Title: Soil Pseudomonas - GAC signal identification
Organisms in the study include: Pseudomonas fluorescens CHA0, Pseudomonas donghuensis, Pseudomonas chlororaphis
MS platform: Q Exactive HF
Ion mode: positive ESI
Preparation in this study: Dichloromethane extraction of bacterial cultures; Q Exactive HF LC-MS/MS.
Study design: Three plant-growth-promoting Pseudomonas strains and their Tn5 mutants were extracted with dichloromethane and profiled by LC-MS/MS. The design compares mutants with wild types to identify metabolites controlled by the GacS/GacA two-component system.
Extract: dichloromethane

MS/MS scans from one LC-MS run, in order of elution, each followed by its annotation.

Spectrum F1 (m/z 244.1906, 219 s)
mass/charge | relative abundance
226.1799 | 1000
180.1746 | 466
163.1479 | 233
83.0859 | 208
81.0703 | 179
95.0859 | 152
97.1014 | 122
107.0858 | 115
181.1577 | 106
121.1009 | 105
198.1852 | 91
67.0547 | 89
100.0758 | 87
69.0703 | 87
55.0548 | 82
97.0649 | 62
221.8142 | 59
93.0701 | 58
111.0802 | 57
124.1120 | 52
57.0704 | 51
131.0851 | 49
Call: Likely formula C13H25NO3 ([M+H]+, ion C13H26NO3+). Likely class: Fatty Acyls. Confidence 0.98.
Ranked candidates for C13H25NO3 [M+H]+: 13-amino-13-oxotridecanoic acid, NC(=O)CCCCCCCCCCCC(=O)O (in silico) 0.21 | other 0.79
Fragment ions: 55.0548 = C4H7+ | 57.0704 = C4H9+ | 67.0547 = C5H7+ | 69.0703 = C5H9+ | 81.0703 = C6H9+ | 83.0859 = C6H11+ | 93.0701 = C7H9+ | 95.0859 = C7H11+ | 97.0649 = C6H9O+ | 97.1014 = C7H13+ | 100.0758 = C5H10NO+ | 107.0858 = C8H11+ | 111.0802 = C7H11O+ | 121.1009 = C9H13+ | 124.1120 = C8H14N+ | 131.0851 = C10H11+ | 163.1479 = C12H19+ | 180.1746 = C12H22N+ | 198.1852 = C12H24NO+ | 226.1799 = C13H24NO2+

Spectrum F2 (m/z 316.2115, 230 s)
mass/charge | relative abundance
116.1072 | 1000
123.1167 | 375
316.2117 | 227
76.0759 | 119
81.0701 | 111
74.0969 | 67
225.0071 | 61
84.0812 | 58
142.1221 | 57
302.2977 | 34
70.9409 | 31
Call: Likely formula C16H29NO5 ([M+H]+, ion C16H30NO5+). Confidence 0.99.
Ranked candidates for C16H29NO5 [M+H]+: CCCON1C(C)(C)CC(OC(=O)CCC(=O)O)CC1(C)C 0.07 | COCCN1C(C)(C)CC(OC(=O)CCC(=O)O)CC1(C)C (in silico) 0.06 | other 0.87
Fragment ions: 74.0969 = C4H12N+ | 76.0759 = C3H10NO+ | 81.0701 = C6H9+ | 84.0812 = C5H10N+ | 116.1072 = C6H14NO+ | 123.1167 = C9H15+ | 142.1221 = C8H16NO+ | 316.2117 = precursor

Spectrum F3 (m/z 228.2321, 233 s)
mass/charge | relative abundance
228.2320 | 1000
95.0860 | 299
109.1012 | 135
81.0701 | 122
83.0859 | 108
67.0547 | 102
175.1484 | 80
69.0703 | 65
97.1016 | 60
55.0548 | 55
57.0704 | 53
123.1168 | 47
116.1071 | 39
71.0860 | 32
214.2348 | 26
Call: Likely formula C14H29NO ([M+H]+, ion C14H30NO+). Confidence 0.84.
Fragment ions: 55.0548 = C4H7+ | 57.0704 = C4H9+ | 67.0547 = C5H7+ | 69.0703 = C5H9+ | 71.0860 = C5H11+ | 81.0701 = C6H9+ | 83.0859 = C6H11+ | 95.0860 = C7H11+ | 97.1016 = C7H13+ | 109.1012 = C8H13+ | 116.1071 = C6H14NO+ | 123.1168 = C9H15+ | 228.2320 = precursor

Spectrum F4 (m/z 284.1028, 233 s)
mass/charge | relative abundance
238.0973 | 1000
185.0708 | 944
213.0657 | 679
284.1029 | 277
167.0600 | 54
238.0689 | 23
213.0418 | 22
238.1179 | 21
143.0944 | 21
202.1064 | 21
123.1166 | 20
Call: Likely formula C15H13N3O3 ([M+H]+, ion C15H14N3O3+). Confidence 1.00.
Ranked candidates for C15H13N3O3 [M+H]+: 2-(9H-pyrido[3,4-b]indole-3-carbonylamino)propanoic acid, CC(NC(=O)c1cc2c(cn1)[nH]c1ccccc12)C(=O)O 0.29 | CC(NC(=O)c1nccc2c1[nH]c1ccccc12)C(=O)O (in silico) 0.15 | other 0.56
Fragment ions: 167.0600 = C11H7N2+ | 185.0708 = C11H9N2O+ | 213.0657 = C12H9N2O2+ | 238.0973 = C14H12N3O+ | 284.1029 = precursor

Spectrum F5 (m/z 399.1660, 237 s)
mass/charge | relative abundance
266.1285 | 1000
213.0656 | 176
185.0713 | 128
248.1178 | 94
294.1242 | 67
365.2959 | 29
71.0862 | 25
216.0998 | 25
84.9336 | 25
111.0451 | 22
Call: Likely formula C20H22N4O5 ([M+H]+, ion C20H23N4O5+). Confidence 1.00.
Ranked candidates for C20H22N4O5 [M+H]+: CC(C)C(NC(=O)c1cc2c(cn1)[nH]c1ccccc12)C(=O)NC(CO)C(=O)O (in silico) 0.21 | other 0.79
Fragment ions: 185.0713 = C11H9N2O+ | 213.0656 = C12H9N2O2+ | 248.1178 = C16H14N3+ | 266.1285 = C16H16N3O+ | 294.1242 = C17H16N3O2+

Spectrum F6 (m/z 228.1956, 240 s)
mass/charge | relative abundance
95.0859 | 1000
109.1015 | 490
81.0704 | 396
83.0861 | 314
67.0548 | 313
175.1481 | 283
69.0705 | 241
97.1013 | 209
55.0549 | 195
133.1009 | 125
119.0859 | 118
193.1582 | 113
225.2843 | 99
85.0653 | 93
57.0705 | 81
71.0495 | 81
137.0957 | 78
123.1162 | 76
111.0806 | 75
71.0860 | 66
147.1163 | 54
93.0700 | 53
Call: Composition C13H26NO2+; not identified further. Confidence 1.00.
Fragment ions: 55.0549 = C4H7+ | 57.0705 = C4H9+ | 67.0548 = C5H7+ | 69.0705 = C5H9+ | 71.0495 = C4H7O+ | 71.0860 = C5H11+ | 81.0704 = C6H9+ | 83.0861 = C6H11+ | 85.0653 = C5H9O+ | 93.0700 = C7H9+ | 95.0859 = C7H11+ | 97.1013 = C7H13+ | 109.1015 = C8H13+ | 111.0806 = C7H11O+ | 119.0859 = C9H11+ | 123.1162 = C9H15+ | 133.1009 = C10H13+ | 147.1163 = C11H15+ | 175.1481 = C13H19+ | 193.1582 = C13H21O+

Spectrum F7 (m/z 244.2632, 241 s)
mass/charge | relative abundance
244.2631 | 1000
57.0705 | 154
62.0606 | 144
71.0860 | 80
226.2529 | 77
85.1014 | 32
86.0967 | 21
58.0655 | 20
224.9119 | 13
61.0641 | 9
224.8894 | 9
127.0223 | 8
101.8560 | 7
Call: Likely formula C15H33NO ([M+H]+, ion C15H34NO+). Confidence 0.96.
Ranked candidates for C15H33NO [M+H]+: 2-(tridecan-2-ylamino)ethanol, CCCCCCCCCCCC(C)NCCO 0.15 | other 0.85
Fragment ions: 57.0705 = C4H9+ | 58.0655 = C3H8N+ | 61.0641 = C3H9O+ | 62.0606 = C2H8NO+ | 71.0860 = C5H11+ | 85.1014 = C6H13+ | 86.0967 = C5H12N+ | 226.2529 = C15H32N+ | 244.2631 = precursor

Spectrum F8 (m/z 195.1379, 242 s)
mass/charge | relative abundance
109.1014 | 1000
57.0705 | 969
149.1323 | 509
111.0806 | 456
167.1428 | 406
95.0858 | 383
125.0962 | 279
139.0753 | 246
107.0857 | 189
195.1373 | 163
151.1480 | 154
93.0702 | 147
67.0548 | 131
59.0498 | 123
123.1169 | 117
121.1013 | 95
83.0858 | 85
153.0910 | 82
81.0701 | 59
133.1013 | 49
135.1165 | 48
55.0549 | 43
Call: Composition C12H19O2+; not identified further. Confidence 1.00.
Fragment ions: 55.0549 = C4H7+ | 57.0705 = C4H9+ | 59.0498 = C3H7O+ | 67.0548 = C5H7+ | 81.0701 = C6H9+ | 83.0858 = C6H11+ | 93.0702 = C7H9+ | 95.0858 = C7H11+ | 107.0857 = C8H11+ | 109.1014 = C8H13+ | 111.0806 = C7H11O+ | 121.1013 = C9H13+ | 123.1169 = C9H15+ | 125.0962 = C8H13O+ | 133.1013 = C10H13+ | 135.1165 = C10H15+ | 139.0753 = C8H11O2+ | 149.1323 = C11H17+ | 151.1480 = C11H19+ | 153.0910 = C9H13O2+ | 167.1428 = C11H19O+ | 195.1373 = precursor

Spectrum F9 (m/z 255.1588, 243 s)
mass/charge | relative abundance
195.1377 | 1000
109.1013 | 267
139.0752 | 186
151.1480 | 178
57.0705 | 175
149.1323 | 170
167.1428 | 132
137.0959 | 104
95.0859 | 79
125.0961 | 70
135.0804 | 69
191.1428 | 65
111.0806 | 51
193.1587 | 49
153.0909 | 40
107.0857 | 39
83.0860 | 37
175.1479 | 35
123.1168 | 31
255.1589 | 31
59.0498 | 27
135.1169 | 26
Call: Likely formula C14H22O4 ([M+H]+, ion C14H23O4+). Confidence 0.91.
Fragment ions: 57.0705 = C4H9+ | 95.0859 = C7H11+ | 109.1013 = C8H13+ | 111.0806 = C7H11O+ | 125.0961 = C8H13O+ | 135.0804 = C9H11O+ | 137.0959 = C9H13O+ | 139.0752 = C8H11O2+ | 149.1323 = C11H17+ | 151.1480 = C11H19+ | 153.0909 = C9H13O2+ | 167.1428 = C11H19O+ | 191.1428 = C13H19O+ | 193.1587 = C13H21O+ | 195.1377 = C12H19O2+ | 255.1589 = precursor

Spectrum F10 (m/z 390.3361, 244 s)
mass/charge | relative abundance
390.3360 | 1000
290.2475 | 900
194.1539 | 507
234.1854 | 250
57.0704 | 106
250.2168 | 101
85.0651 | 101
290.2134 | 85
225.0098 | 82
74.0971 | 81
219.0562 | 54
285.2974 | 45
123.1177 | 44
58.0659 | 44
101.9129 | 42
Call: Likely formula C25H43NO2 ([M+H]+, ion C25H44NO2+). Confidence 0.94.
Fragment ions: 57.0704 = C4H9+ | 58.0659 = C3H8N+ | 74.0971 = C4H12N+ | 85.0651 = C5H9O+ | 123.1177 = C9H15+ | 194.1539 = C12H20NO+ | 234.1854 = C15H24NO+ | 250.2168 = C16H28NO+ | 290.2475 = C19H32NO+ | 390.3360 = precursor

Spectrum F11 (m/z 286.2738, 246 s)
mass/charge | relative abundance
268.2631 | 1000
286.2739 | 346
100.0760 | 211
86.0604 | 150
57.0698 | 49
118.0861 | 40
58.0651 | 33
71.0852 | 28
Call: Likely formula C17H35NO2 ([M+H]+, ion C17H36NO2+). Confidence 0.90.
Fragment ions: 57.0698 = C4H9+ | 86.0604 = C4H8NO+ | 100.0760 = C5H10NO+ | 118.0861 = C5H12NO2+ | 268.2631 = C17H34NO+ | 286.2739 = precursor

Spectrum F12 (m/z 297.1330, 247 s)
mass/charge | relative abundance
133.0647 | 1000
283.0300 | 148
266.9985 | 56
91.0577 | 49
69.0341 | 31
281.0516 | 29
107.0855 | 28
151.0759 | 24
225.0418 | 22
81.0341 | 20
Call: Likely formula C15H20O6 ([M+H]+, ion C15H21O6+). Confidence 0.94.
Fragment ions: 133.0647 = C9H9O+

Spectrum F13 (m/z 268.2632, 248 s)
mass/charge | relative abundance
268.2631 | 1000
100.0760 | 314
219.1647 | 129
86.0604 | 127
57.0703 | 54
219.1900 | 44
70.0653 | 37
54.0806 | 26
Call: Composition C17H34NO+; not identified further. Confidence 1.00.
Fragment ions: 57.0703 = C4H9+ | 70.0653 = C4H8N+ | 86.0604 = C4H8NO+ | 100.0760 = C5H10NO+ | 268.2631 = precursor

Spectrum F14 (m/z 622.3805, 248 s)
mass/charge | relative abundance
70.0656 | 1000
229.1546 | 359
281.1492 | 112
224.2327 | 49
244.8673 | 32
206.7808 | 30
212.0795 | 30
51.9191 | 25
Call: Composition C31H52N5O8+; not identified further. This ion alone may not settle the call. Confidence 0.95.
Fragment ions: 70.0656 = C4H8N+ | 229.1546 = C11H21N2O3+ | 281.1492 = C14H21N2O4+

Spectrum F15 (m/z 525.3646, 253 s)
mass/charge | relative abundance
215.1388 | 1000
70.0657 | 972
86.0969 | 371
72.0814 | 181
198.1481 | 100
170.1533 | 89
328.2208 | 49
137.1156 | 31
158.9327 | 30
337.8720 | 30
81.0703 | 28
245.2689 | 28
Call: Likely formula C27H48N4O6 ([M+H]+, ion C27H49N4O6+). Confidence 0.95.
Fragment ions: 70.0657 = C4H8N+ | 72.0814 = C4H10N+ | 86.0969 = C5H12N+ | 215.1388 = C10H19N2O3+

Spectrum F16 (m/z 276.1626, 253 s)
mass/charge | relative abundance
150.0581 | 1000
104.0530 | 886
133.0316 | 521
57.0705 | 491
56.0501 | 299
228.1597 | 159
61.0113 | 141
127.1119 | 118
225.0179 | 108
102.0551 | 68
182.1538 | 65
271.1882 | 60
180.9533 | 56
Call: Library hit: Met-C8:0; C13H25NO3S; [M+H]+; CCCCCCCC(=O)NC(CCSC)C(=O)O. Isomers are not excluded.
Fragment ions: 56.0501 = C3H6N+ | 57.0705 = C4H9+ (piece *CCCC) | 61.0113 = C2H5S+ | 102.0551 = C4H8NO2+ | 104.0530 = C4H10NS+ | 127.1119 = C8H15O+ (piece *C(=O)CCCCCCC) | 133.0316 = C5H9O2S+ (piece *C(CCSC)C(=O)O) | 150.0581 = C5H12NO2S+ (piece *NC(CCSC)C(=O)O) | 182.1538 = C11H20NO+ | 228.1597 = C12H22NO3+

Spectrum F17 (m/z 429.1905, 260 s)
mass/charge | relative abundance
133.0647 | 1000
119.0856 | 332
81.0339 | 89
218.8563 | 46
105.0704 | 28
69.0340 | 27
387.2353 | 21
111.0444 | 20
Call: Tentative composition C24H29O7+. Confidence 0.88.
Fragment ions: 81.0339 = C5H5O+ | 119.0856 = C9H11+ | 133.0647 = C9H9O+

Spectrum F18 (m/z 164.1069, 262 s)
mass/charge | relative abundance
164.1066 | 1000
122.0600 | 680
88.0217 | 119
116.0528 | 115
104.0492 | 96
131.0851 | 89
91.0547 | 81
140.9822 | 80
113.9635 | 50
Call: Likely formula C10H13NO ([M+H]+, ion C10H14NO+). Confidence 0.95.
Fragment ions: 91.0547 = C7H7+ | 104.0492 = C7H6N+ | 122.0600 = C7H8NO+ | 164.1066 = precursor

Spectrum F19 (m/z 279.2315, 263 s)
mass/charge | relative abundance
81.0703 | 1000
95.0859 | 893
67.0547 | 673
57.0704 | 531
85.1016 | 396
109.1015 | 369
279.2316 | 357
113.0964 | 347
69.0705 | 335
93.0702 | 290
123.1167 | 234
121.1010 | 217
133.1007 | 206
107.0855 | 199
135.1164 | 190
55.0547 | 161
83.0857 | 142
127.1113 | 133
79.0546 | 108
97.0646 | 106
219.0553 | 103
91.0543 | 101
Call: Composition C18H31O2+; not identified further. Confidence 1.00.
Fragment ions: 55.0547 = C4H7+ | 57.0704 = C4H9+ | 67.0547 = C5H7+ | 69.0705 = C5H9+ | 79.0546 = C6H7+ | 81.0703 = C6H9+ | 83.0857 = C6H11+ | 85.1016 = C6H13+ | 91.0543 = C7H7+ | 93.0702 = C7H9+ | 95.0859 = C7H11+ | 97.0646 = C6H9O+ | 107.0855 = C8H11+ | 109.1015 = C8H13+ | 113.0964 = C7H13O+ | 121.1010 = C9H13+ | 123.1167 = C9H15+ | 127.1113 = C8H15O+ | 133.1007 = C10H13+ | 135.1164 = C10H15+ | 279.2316 = precursor

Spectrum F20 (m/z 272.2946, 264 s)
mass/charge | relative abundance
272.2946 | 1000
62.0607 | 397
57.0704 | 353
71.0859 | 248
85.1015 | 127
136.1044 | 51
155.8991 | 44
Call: Likely formula C17H37NO ([M+H]+, ion C17H38NO+). Confidence 0.99.
Ranked candidates for C17H37NO [M+H]+: CCCCCCCCCCCCCC(C)NCCO (in silico) 0.12 | 2-pentadecoxyethanamine, CCCCCCCCCCCCCCCOCCN 0.10 | other 0.78
Fragment ions: 57.0704 = C4H9+ | 62.0607 = C2H8NO+ | 71.0859 = C5H11+ | 85.1015 = C6H13+ | 272.2946 = precursor

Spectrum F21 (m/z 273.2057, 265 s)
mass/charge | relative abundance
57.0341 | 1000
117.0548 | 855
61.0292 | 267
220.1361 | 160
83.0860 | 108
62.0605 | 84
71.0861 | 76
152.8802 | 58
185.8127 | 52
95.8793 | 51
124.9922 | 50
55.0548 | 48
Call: Likely formula C15H28O4 ([M+H]+, ion C15H29O4+). Confidence 0.92.
Ranked candidates for C15H28O4 [M+H]+: (2-nonyl-1,3-dioxolan-4-yl)methyl acetate, CCCCCCCCCC1OCC(COC(C)=O)O1 0.43 | other 0.57
Fragment ions: 55.0548 = C4H7+ | 57.0341 = C3H5O+ | 61.0292 = C2H5O2+ | 71.0861 = C5H11+ | 83.0860 = C6H11+ | 117.0548 = C5H9O3+

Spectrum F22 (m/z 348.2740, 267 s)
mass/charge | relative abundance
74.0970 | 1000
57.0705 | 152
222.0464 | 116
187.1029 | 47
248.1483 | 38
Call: Composition C18H38NO5+; not identified further. Confidence 0.92.
Fragment ions: 57.0705 = C4H9+ | 74.0970 = C4H12N+

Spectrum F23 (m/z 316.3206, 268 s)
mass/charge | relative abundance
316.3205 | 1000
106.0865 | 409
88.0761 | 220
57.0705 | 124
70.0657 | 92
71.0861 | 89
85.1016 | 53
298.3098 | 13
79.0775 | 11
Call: Composition C19H42NO2+; not identified further. Confidence 1.00.
Fragment ions: 57.0705 = C4H9+ | 71.0861 = C5H11+ | 85.1016 = C6H13+ | 316.3205 = precursor

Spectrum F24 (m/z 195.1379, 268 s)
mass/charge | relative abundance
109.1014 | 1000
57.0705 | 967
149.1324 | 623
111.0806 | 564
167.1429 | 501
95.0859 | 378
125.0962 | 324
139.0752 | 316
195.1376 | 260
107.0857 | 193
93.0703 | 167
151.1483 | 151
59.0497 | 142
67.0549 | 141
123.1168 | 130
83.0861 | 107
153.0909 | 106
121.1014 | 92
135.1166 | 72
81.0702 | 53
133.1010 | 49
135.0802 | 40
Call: Composition C12H19O2+; not identified further. Confidence 1.00.
Fragment ions: 57.0705 = C4H9+ | 59.0497 = C3H7O+ | 67.0549 = C5H7+ | 81.0702 = C6H9+ | 83.0861 = C6H11+ | 93.0703 = C7H9+ | 95.0859 = C7H11+ | 107.0857 = C8H11+ | 109.1014 = C8H13+ | 111.0806 = C7H11O+ | 121.1014 = C9H13+ | 123.1168 = C9H15+ | 125.0962 = C8H13O+ | 133.1010 = C10H13+ | 135.1166 = C10H15+ | 139.0752 = C8H11O2+ | 149.1324 = C11H17+ | 151.1483 = C11H19+ | 153.0909 = C9H13O2+ | 167.1429 = C11H19O+ | 195.1376 = precursor

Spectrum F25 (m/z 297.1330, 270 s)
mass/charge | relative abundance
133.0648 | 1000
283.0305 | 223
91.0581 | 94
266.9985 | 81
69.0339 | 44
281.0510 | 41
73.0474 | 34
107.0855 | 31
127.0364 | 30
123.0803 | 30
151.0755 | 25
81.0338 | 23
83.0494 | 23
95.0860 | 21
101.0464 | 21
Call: Likely formula C15H20O6 ([M+H]+, ion C15H21O6+). Confidence 0.93.
Fragment ions: 69.0339 = C4H5O+ | 133.0648 = C9H9O+
